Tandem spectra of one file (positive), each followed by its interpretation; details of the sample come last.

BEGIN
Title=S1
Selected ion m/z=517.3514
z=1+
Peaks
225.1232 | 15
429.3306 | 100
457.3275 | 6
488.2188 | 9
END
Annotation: Unassigned. tR 15.5 min.

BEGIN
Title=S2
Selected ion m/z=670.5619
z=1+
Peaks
57.0707 | 15 [C4H9+]
69.0709 | 13
71.0846 | 11 [C5H11+]
79.0531 | 10
81.0698 | 23 [C6H9+]
85.1031 | 6
91.0549 | 12 [C7H7+]
93.0696 | 14 [C7H9+]
95.0855 | 65 [C7H11+]
107.0838 | 14
109.1014 | 19 [C8H13+]
121.1007 | 12 [C9H13+]
123.1147 | 11
137.0974 | 9
141.1277 | 7 [C9H17O+]
155.1052 | 15
163.1465 | 6
189.1638 | 8 [C14H21+]
205.0856 | 7 [C12H13O3+]
217.1970 | 13
222.0812 | 13
245.2263 | 28 [C18H29+]
247.2424 | 10 [C18H31+]
265.2533 | 38
301.2515 | 11 [C21H33O+]
319.2733 | 9
333.2069 | 6 [C20H29O4+]
337.2760 | 54 [C24H35N+•]
339.2907 | 100 [C24H37N+•]
341.3018 | 9
393.2232 | 6
493.3882 | 18
521.4542 | 8 [C33H61O4+]
545.4936 | 7 [C36H65O3+]
601.5190 | 87
602.5245 | 13
END
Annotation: Ion formula C39H76NO7+; adduct and structure open. tR 16.4 min.

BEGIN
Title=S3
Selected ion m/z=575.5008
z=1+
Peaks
57.0695 | 35 [C4H9+]
67.0538 | 12 [C5H7+]
69.0696 | 11 [C5H9+]
71.0855 | 100 [C5H11+]
77.0386 | 9 [C6H5+]
79.0542 | 9 [C6H7+]
81.0693 | 70 [C6H9+]
83.0849 | 40 [C6H11+]
85.1000 | 23
93.0697 | 21 [C7H9+]
95.0858 | 53 [C7H11+]
97.1005 | 13 [C7H13+]
107.0835 | 7
107.8856 | 4
109.1006 | 57 [C8H13+]
111.1159 | 5 [C8H15+]
111.8501 | 7
121.1004 | 13 [C9H13+]
123.1169 | 15 [C9H15+]
133.0998 | 9
151.1091 | 3
155.1401 | 19
163.1471 | 10 [C12H19+]
175.1485 | 7 [C13H19+]
313.3441 | 14
319.2226 | 8
575.4982 | 9 [C37H67O4+ (precursor)]
END
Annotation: Ion C37H67O4+, likely [M+H-H2O]+ of C37H68O5; structure open. tR 16.5 min.

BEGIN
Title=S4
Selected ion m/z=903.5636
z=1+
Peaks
460.2233 | 2
492.2517 | 4 [C33H34NO3+]
515.2455 | 5
519.2382 | 2
520.2458 | 7
547.2704 | 2
548.2759 | 2
575.2654 | 21 [C35H35N4O4+]
576.2685 | 3
591.2581 | 4 [C35H35N4O5+]
593.2767 | 2
606.2838 | 10 [C38H40NO6+]
661.3016 | 20 [C39H41N4O6+]
662.3080 | 2
825.5311 | 5 [C53H69N4O4+]
853.5276 | 2 [C54H69N4O5+]
885.5521 | 56 [C55H73N4O6+]
886.5566 | 16
903.5635 | 100 [C55H75N4O7+ (precursor)]
END
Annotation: Ion C55H75N4O7+, likely [M+H]+ of C55H74N4O7; structure open. tR 17.7 min.

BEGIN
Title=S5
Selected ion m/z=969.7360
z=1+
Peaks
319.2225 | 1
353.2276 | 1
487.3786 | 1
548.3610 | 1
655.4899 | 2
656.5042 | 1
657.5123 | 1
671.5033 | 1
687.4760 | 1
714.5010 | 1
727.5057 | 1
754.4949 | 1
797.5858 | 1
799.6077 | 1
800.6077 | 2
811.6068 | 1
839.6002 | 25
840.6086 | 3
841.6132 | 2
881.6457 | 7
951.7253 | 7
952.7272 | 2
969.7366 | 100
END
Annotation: No confident match or formula. tR 17.8 min.

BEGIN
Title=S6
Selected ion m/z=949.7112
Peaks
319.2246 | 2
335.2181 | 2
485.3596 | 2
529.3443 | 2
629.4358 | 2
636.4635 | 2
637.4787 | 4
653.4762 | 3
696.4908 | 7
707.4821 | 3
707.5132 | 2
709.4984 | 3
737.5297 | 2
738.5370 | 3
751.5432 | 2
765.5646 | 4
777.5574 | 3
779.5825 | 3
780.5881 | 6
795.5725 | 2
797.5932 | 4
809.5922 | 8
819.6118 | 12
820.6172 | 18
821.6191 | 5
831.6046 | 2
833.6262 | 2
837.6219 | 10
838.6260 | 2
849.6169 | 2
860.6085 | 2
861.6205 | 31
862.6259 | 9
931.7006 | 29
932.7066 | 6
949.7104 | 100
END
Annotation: No confident match or formula. tR 17.8 min.

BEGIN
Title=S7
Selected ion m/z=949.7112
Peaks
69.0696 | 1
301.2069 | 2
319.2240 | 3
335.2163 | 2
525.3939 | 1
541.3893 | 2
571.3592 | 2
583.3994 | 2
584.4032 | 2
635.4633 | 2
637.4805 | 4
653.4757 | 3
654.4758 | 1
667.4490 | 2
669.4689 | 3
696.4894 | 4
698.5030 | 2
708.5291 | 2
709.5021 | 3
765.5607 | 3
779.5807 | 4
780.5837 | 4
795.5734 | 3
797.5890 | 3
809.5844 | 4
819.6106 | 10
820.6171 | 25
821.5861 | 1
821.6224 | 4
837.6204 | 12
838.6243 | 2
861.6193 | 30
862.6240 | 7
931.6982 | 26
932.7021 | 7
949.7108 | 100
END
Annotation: Not annotated. tR 17.8 min.

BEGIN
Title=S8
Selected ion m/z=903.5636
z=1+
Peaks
110.0335 | 2
433.2527 | 2 [C32H33O+]
460.2210 | 3 [C27H30N3O4+]
461.2299 | 2
463.2672 | 1
473.2310 | 2 [C30H33O5+]
493.2499 | 2
515.2432 | 7
520.2457 | 7
521.2426 | 2 [C33H33N2O4+]
521.2859 | 2
531.2402 | 2
532.9244 | 2
547.2665 | 2
548.2836 | 1
575.2650 | 18 [C35H35N4O4+]
576.2669 | 1
591.2588 | 2 [C35H35N4O5+]
593.2786 | 4 [C37H39NO6+•]
606.2806 | 18 [C36H38N4O5+•]
607.2546 | 2 [C35H35N4O6+]
634.2795 | 1 [C39H40NO7+]
660.2929 | 3
661.3013 | 23 [C39H41N4O6+]
671.5340 | 2
729.5685 | 1
759.5562 | 1
805.5830 | 1
825.5309 | 2 [C53H69N4O4+]
844.5515 | 1
869.5525 | 2
871.5447 | 2
885.5519 | 11 [C55H73N4O6+]
885.6096 | 1
886.5599 | 8 [C55H74N4O6+•]
903.5633 | 100 [C55H75N4O7+ (precursor)]
END
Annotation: Ion C55H75N4O7+, likely [M+H]+ of C55H74N4O7; structure open. tR 17.9 min.

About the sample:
Organism: Austrobuxus carunculatus
Preparation in this study: Fruit extracted with ethyl acetate; Agilent 6540 Q-TOF LC-MS/MS, DDA, positive ionisation.
Extract: ethyl acetate
Material: fruit
Method: Agilent 6540 Q-TOF, DDA, positive mode
Title: Austrobuxus carunculatus submission
Tags: Plant, Austrobuxus, Natural Product, Picrodendraceae
Accession: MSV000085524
